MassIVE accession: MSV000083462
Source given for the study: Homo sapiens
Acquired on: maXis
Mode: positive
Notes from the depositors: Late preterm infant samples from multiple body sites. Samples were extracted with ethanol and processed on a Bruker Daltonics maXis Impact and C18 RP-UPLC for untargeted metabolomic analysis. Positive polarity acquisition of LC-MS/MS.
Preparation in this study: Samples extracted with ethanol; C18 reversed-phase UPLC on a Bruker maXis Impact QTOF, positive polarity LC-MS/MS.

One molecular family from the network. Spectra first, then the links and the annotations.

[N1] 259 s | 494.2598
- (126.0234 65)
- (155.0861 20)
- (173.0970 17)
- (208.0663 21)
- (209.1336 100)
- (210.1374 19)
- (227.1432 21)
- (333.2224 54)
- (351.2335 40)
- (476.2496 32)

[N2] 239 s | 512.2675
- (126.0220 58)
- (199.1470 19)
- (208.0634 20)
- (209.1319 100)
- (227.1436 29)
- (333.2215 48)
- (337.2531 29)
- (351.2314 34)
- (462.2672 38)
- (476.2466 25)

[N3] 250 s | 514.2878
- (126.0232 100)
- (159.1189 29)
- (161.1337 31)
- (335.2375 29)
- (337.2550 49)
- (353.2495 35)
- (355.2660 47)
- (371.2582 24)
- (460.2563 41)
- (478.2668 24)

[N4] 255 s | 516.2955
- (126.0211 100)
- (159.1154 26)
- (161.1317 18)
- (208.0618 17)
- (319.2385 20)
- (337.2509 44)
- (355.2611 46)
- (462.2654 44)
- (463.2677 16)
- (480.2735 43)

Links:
N2 to N4: +4.0281, +H4
N1 to N2: +18.0076, +H2O
N2 to N3: +2.0204, +H2

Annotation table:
N4: Likely formula C26H45NO7S ([M+H]+, ion C26H46NO7S+). Class: Steroids and steroid derivatives.
N2: Ion formula C26H42NO7S+; adduct and structure open. Class: Steroids and steroid derivatives.
N1: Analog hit: taurohyocholic acid | CC(CCC(=O)NCCS(=O)(=O)O)C1CCC2C3C(O)C(O)C4CC(O)CCC4(C)C3CCC12C | [M+H-H2O]+ | delta -4.0313 | -H4. Ion formula C26H40NO6S+. The scaffold is a hypothesis.
N3: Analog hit: taurohyocholic acid | CC(CCC(=O)NCCS(=O)(=O)O)C1CCC2C3C(O)C(O)C4CC(O)CCC4(C)C3CCC12C | [M+H-H2O]+ | delta +15.9949 | +O. That gives C26H44NO7S+. The formula is firmer than the structure.
